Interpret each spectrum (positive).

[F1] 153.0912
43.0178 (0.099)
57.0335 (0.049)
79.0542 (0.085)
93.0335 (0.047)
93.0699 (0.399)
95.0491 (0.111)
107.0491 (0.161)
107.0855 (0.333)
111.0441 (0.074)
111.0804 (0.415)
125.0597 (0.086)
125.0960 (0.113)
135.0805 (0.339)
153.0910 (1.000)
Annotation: Composition C9H13O2+; not identified further. Estimated probability 0.96. tR 242 s.
Peak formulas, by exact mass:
  153.0910 precursor
  135.0805 C9H11O+ (loss of H2O)
  125.0960 C8H13O+ (loss of CO)
  125.0597 C7H9O2+ (loss of C2H4)
  111.0804 C7H11O+ (loss of C2H2O)
  111.0441 C6H7O2+ (loss of C3H6)
  107.0855 C8H11+ (loss of CH2O2)
  107.0491 C7H7O+ (loss of C2H6O)
  95.0491 C6H7O+ (loss of C3H6O)
  93.0699 C7H9+ (loss of C2H4O2)
  93.0335 C6H5O+ (loss of C3H8O)
  79.0542 C6H7+ (loss of C3H6O2)
  57.0335 C3H5O+ (loss of C6H8O)
  43.0178 C2H3O+

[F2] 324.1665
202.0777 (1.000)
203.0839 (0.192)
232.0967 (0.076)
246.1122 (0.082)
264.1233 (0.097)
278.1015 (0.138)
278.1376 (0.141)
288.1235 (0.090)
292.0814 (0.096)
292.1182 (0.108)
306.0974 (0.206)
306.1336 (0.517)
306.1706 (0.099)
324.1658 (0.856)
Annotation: Unassigned. tR 241 s.

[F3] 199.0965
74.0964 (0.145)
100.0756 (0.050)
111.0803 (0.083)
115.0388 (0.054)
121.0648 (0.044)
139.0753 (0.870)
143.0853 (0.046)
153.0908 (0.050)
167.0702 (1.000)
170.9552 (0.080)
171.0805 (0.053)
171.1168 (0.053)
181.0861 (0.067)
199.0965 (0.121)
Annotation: Ion C10H15O4+, likely [M+H]+ of C10H14O4; structure open. Estimated probability 0.92. tR 250 s.
Peak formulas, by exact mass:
  199.0965 precursor
  181.0861 C10H13O3+ (loss of H2O)
  167.0702 C9H11O3+ (loss of CH4O)
  153.0908 C9H13O2+ (loss of CH2O2)
  139.0753 C8H11O2+ (loss of C2H4O2)
  121.0648 C8H9O+ (loss of C2H6O3)
  115.0388 C5H7O3+ (loss of C5H8O)
  111.0803 C7H11O+ (loss of C3H4O3)

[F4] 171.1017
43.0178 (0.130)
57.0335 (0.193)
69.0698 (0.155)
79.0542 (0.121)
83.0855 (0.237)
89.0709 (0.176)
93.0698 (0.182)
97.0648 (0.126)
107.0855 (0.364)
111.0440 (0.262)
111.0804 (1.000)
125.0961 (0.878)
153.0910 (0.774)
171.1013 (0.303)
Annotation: Composition C9H15O3+; not identified further. Estimated probability 1.00. tR 238 s.
Peak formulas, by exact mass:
  171.1013 precursor
  153.0910 C9H13O2+ (loss of H2O)
  125.0961 C8H13O+ (loss of CH2O2)
  111.0804 C7H11O+ (loss of C2H4O2)
  111.0440 C6H7O2+ (loss of C3H8O)
  107.0855 C8H11+ (loss of CH2O2 + H2O)
  97.0648 C6H9O+ (loss of C3H6O2)
  93.0698 C7H9+ (loss of C2H6O3)
  83.0855 C6H11+ (loss of C3H4O3)
  79.0542 C6H7+ (loss of C3H8O3)
  69.0698 C5H9+
  57.0335 C3H5O+
  43.0178 C2H3O+

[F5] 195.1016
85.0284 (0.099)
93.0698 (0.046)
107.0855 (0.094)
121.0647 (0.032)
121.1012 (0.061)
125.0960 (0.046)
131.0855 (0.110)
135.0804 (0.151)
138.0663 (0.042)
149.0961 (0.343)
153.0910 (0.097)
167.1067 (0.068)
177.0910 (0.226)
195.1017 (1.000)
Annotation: Composition C11H15O3+; not identified further. Estimated probability 1.00. tR 252 s.
Peak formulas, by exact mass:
  195.1017 precursor
  177.0910 C11H13O2+ (loss of H2O)
  167.1067 C10H15O2+ (loss of CO)
  153.0910 C9H13O2+ (loss of C2H2O)
  149.0961 C10H13O+ (loss of CH2O2)
  135.0804 C9H11O+ (loss of C2H4O2)
  131.0855 C10H11+ (loss of CH2O2 + H2O)
  125.0960 C8H13O+ (loss of C3H2O2)
  121.0647 C8H9O+ (loss of C3H6O2)
  107.0855 C8H11+ (loss of C3H4O3)
  93.0698 C7H9+
  85.0284 C4H5O2+

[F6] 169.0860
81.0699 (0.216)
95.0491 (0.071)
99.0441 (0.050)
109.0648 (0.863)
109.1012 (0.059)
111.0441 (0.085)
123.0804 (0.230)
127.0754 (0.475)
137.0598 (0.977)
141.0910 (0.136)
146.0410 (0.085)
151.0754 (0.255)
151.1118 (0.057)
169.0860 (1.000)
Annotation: Level 3: related to the [M+H-H2O]+ ion of Vanylglycol, COc1cc(C(O)CO)ccc1O, with +H2 (+2.0157 Da). That gives C9H13O3+. Likely change: two more hydrogens (a reduced form). The scaffold is a hypothesis. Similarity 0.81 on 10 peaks. tR 262 s.
Peak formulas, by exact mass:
  169.0860 precursor
  151.0754 C9H11O2+ (loss of H2O)
  137.0598 C8H9O2+ (loss of CH4O)
  127.0754 C7H11O2+ (loss of C2H2O)
  111.0441 C6H7O2+ (loss of C3H6O)
  109.0648 C7H9O+ (loss of C2H4O2)
  95.0491 C6H7O+ (loss of C3H6O2)
  81.0699 C6H9+ (loss of C3H4O3)

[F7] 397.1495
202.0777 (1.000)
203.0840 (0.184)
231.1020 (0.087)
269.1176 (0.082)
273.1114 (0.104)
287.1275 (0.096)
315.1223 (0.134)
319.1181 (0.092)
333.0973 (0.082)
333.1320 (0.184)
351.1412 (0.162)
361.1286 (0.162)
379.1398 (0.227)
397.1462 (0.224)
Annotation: Ion C19H25O9+, likely [M+H]+ of C19H24O9; structure open. Estimated probability 0.90. tR 249 s.
Peak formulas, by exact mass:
  397.1462 precursor
  379.1398 C19H23O8+ (loss of H2O)
  361.1286 C19H21O7+ (loss of 2 H2O)
  333.0973 C17H17O7+ (loss of C2H8O2)
  319.1181 C17H19O6+ (loss of C2H6O3)
  315.1223 C18H19O5+ (loss of CH6O4)
  287.1275 C17H19O4+
  273.1114 C16H17O4+
  269.1176 C17H17O3+
  231.1020 C14H15O3+

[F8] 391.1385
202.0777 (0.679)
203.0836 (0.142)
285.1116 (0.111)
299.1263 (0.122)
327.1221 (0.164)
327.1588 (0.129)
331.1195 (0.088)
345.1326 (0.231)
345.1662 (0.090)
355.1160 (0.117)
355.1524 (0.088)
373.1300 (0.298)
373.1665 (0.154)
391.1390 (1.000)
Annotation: Composition C20H23O8+; not identified further. Estimated probability 0.99. tR 261 s.
Peak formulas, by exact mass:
  391.1390 precursor
  345.1326 C19H21O6+ (loss of CH2O2)
  327.1221 C19H19O5+ (loss of CH2O2 + H2O)
  285.1116 C17H17O4+

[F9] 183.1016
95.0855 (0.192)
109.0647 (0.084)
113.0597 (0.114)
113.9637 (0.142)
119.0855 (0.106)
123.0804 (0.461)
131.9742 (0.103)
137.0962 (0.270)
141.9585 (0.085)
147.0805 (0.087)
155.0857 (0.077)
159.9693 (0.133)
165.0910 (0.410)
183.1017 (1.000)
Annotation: Composition C10H15O3+; not identified further. Estimated probability 1.00. tR 241 s.
Peak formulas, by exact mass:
  183.1017 precursor
  165.0910 C10H13O2+ (loss of H2O)
  147.0805 C10H11O+ (loss of 2 H2O)
  137.0962 C9H13O+ (loss of CH2O2)
  119.0855 C9H11+ (loss of CH2O2 + H2O)
  113.0597 C6H9O2+ (loss of C4H6O)
  109.0647 C7H9O+ (loss of C3H6O2)
  95.0855 C7H11+ (loss of C3H4O3)

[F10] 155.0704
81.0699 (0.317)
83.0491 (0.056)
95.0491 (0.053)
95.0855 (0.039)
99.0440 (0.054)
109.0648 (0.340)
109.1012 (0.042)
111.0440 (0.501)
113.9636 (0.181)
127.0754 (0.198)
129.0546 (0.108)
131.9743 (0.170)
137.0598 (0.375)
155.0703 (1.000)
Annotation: Composition C8H11O3+; not identified further. Estimated probability 1.00. tR 261 s.
Peak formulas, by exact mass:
  155.0703 precursor
  137.0598 C8H9O2+ (loss of H2O)
  129.0546 C6H9O3+ (loss of C2H2)
  127.0754 C7H11O2+ (loss of CO)
  111.0440 C6H7O2+ (loss of C2H4O)
  109.0648 C7H9O+ (loss of CH2O2)
  99.0440 C5H7O2+ (loss of C3H4O)
  95.0491 C6H7O+ (loss of C2H4O2)
  83.0491 C5H7O+ (loss of C3H4O2)
  81.0699 C6H9+ (loss of C2H2O3)

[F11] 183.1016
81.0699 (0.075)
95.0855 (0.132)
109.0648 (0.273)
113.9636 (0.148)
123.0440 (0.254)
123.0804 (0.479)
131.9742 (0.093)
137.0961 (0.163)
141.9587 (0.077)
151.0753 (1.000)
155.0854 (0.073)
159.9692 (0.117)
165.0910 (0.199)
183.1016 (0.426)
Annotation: Composition C10H15O3+; not identified further. Estimated probability 0.98. tR 260 s.
Peak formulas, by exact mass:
  183.1016 precursor
  165.0910 C10H13O2+ (loss of H2O)
  151.0753 C9H11O2+ (loss of CH4O)
  137.0961 C9H13O+ (loss of CH2O2)
  123.0440 C7H7O2+ (loss of C3H8O)
  109.0648 C7H9O+ (loss of C3H6O2)
  95.0855 C7H11+ (loss of C3H4O3)
  81.0699 C6H9+

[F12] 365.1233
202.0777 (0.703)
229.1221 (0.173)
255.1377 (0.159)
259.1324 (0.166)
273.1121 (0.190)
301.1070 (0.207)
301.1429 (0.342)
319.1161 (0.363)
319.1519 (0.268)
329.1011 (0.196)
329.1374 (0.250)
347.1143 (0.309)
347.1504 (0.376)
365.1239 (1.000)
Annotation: Composition C18H21O8+; not identified further. Estimated probability 0.99. tR 258 s.
Peak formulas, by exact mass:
  365.1239 precursor
  329.1011 C18H17O6+ (loss of 2 H2O)
  301.1070 C17H17O5+ (loss of CH2O2 + H2O)
  273.1121 C16H17O4+ (loss of C2H4O4)
  259.1324 C16H19O3+
  229.1221 C15H17O2+

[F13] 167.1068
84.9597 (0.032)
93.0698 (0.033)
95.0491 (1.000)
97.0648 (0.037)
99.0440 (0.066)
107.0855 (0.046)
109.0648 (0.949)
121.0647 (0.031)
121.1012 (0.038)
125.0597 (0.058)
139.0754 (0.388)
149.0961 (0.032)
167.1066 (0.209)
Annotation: Composition C10H15O2+; not identified further. Estimated probability 1.00. tR 248 s.
Peak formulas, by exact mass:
  167.1066 precursor
  139.0754 C8H11O2+ (loss of C2H4)
  125.0597 C7H9O2+ (loss of C3H6)
  109.0648 C7H9O+ (loss of C3H6O)
  107.0855 C8H11+ (loss of C2H4O2)
  99.0440 C5H7O2+ (loss of C5H8)
  95.0491 C6H7O+ (loss of C4H8O)

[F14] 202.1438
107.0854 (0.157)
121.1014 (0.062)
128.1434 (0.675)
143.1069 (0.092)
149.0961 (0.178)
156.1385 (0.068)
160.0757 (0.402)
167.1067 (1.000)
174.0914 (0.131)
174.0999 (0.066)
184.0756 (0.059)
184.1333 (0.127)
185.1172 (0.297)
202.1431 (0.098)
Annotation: Composition C10H20NO3+; not identified further. Estimated probability 0.98. tR 258 s.
Peak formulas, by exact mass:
  202.1431 precursor
  185.1172 C10H17O3+ (loss of NH3)
  184.1333 C10H18NO2+ (loss of H2O)
  167.1067 C10H15O2+ (loss of H2O + NH3)
  156.1385 C9H18NO+ (loss of CH2O2)
  149.0961 C10H13O+ (loss of 2 H2O + NH3)
  143.1069 C8H15O2+ (loss of C2H5NO)
  107.0854 C8H11+ (loss of C2H9NO3)

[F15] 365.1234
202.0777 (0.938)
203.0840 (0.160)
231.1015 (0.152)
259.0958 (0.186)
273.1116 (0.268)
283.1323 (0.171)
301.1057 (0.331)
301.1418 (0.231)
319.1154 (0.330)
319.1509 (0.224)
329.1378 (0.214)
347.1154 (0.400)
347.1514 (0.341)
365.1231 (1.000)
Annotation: Composition C18H21O8+; not identified further. Estimated probability 0.99. tR 242 s.
Peak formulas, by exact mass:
  365.1231 precursor
  273.1116 C16H17O4+ (loss of C2H4O4)
  259.0958 C15H15O4+
  231.1015 C14H15O3+

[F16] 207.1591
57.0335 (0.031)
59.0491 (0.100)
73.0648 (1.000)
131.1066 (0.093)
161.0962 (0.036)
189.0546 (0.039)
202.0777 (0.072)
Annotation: Ion C10H23O4+, likely [M+H]+ of C10H22O4; structure open. Likely class: Organooxygen compounds. Estimated probability 0.96. tR 253 s.
Peak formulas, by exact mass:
  131.1066 C7H15O2+ (loss of C3H8O2)
  73.0648 C4H9O+
  59.0491 C3H7O+
Structure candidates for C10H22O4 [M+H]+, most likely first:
  COCC(C)OCC(C)OCC(C)O (44%)
  2-[2-(2-methoxypropoxy)propoxy]propan-1-ol, COC(C)COC(C)COC(C)CO (4%)
  not listed (52%)

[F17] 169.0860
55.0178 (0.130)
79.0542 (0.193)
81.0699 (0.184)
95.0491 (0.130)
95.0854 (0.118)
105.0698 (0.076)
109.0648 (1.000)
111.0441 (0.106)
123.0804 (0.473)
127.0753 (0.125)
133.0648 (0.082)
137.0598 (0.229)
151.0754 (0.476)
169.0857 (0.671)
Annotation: Composition C9H13O3+; not identified further. Estimated probability 1.00. tR 244 s.
Peak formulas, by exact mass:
  169.0857 precursor
  151.0754 C9H11O2+ (loss of H2O)
  137.0598 C8H9O2+ (loss of CH4O)
  133.0648 C9H9O+ (loss of 2 H2O)
  127.0753 C7H11O2+ (loss of C2H2O)
  111.0441 C6H7O2+ (loss of C3H6O)
  109.0648 C7H9O+ (loss of C2H4O2)
  105.0698 C8H9+ (loss of CH2O2 + H2O)
  95.0854 C7H11+ (loss of C2H2O3)
  95.0491 C6H7O+ (loss of C3H6O2)
  81.0699 C6H9+ (loss of C3H4O3)
  79.0542 C6H7+ (loss of C3H6O3)
  55.0178 C3H3O+
Structure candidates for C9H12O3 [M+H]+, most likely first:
  3-methyl-2-(3-oxobutyl)-2H-furan-5-one, CC(=O)CCC1OC(=O)C=C1C (9%)
  Epoxyoxophorone, CC1(C)CC(=O)C2OC2(C)C1=O (4%)
  2-(3-oxobutyl)cyclopentane-1,3-dione, CC(=O)CCC1C(=O)CCC1=O (3%)
  CC(=O)CCC1=C(C)COC1=O (in silico) (3%)
  not listed (81%)

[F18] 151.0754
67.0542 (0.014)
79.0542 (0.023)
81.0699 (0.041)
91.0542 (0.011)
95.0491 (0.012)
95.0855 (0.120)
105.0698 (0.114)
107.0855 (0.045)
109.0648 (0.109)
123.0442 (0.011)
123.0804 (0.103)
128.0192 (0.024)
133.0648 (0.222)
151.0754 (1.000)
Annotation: Composition C9H11O2+; not identified further. Estimated probability 1.00. tR 237 s.
Peak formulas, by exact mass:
  151.0754 precursor
  133.0648 C9H9O+ (loss of H2O)
  123.0442 C7H7O2+ (loss of C2H4)
  109.0648 C7H9O+ (loss of C2H2O)
  107.0855 C8H11+ (loss of CO2)
  105.0698 C8H9+ (loss of CH2O2)
  95.0855 C7H11+ (loss of C2O2)
  95.0491 C6H7O+ (loss of C3H4O)
  91.0542 C7H7+ (loss of C2H4O2)
  81.0699 C6H9+ (loss of C3H2O2)
  79.0542 C6H7+ (loss of C3H4O2)
  67.0542 C5H7+ (loss of C4H4O2)

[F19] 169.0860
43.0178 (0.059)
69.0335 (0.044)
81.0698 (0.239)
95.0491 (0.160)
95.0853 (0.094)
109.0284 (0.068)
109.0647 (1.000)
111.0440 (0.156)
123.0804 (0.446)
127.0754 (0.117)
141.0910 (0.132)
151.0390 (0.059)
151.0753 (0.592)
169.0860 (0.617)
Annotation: Composition C9H13O3+; not identified further. Estimated probability 1.00. tR 238 s.
Peak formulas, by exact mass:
  169.0860 precursor
  151.0753 C9H11O2+ (loss of H2O)
  141.0910 C8H13O2+ (loss of CO)
  127.0754 C7H11O2+ (loss of C2H2O)
  111.0440 C6H7O2+ (loss of C3H6O)
  109.0647 C7H9O+ (loss of C2H4O2)
  109.0284 C6H5O2+ (loss of C3H8O)
  95.0853 C7H11+ (loss of C2H2O3)
  95.0491 C6H7O+ (loss of C3H6O2)
  81.0698 C6H9+ (loss of C3H4O3)
  69.0335 C4H5O+
  43.0178 C2H3O+
Structure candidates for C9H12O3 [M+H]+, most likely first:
  3-methyl-2-(3-oxobutyl)-2H-furan-5-one, CC(=O)CCC1OC(=O)C=C1C (9%)
  Epoxyoxophorone, CC1(C)CC(=O)C2OC2(C)C1=O (4%)
  2-(3-oxobutyl)cyclopentane-1,3-dione, CC(=O)CCC1C(=O)CCC1=O (3%)
  CC(=O)CCC1=C(C)COC1=O (in silico) (3%)
  not listed (81%)

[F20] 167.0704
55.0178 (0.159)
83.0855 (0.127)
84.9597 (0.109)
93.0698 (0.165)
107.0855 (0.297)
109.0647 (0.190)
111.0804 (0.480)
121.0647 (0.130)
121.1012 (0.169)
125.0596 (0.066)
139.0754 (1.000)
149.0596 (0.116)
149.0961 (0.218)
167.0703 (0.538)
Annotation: Composition C9H11O3+; not identified further. Estimated probability 1.00. tR 261 s.
Peak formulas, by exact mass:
  167.0703 precursor
  149.0596 C9H9O2+ (loss of H2O)
  139.0754 C8H11O2+ (loss of CO)
  125.0596 C7H9O2+ (loss of C2H2O)
  121.0647 C8H9O+ (loss of CH2O2)
  111.0804 C7H11O+ (loss of C2O2)
  109.0647 C7H9O+ (loss of C2H2O2)
  93.0698 C7H9+ (loss of C2H2O3)
  83.0855 C6H11+ (loss of C3O3)
  55.0178 C3H3O+

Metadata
Listed for the study as a whole: Synechococcus, environmental samples
Instrument: Orbitrap Exploris 480
Preparation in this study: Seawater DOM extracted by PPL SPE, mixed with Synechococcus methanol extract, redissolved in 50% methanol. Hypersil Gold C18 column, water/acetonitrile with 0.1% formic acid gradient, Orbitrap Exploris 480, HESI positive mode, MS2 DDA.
This injection: method: Pos mode, MS2, Orbitrap Exploris 480, C18; material: DOM extract with high algal extract (45 ug)
Project: DOM Interlab Ring Trial LCMS - Lab 26
Keywords: LCMS, DOM, Algal, Interlab
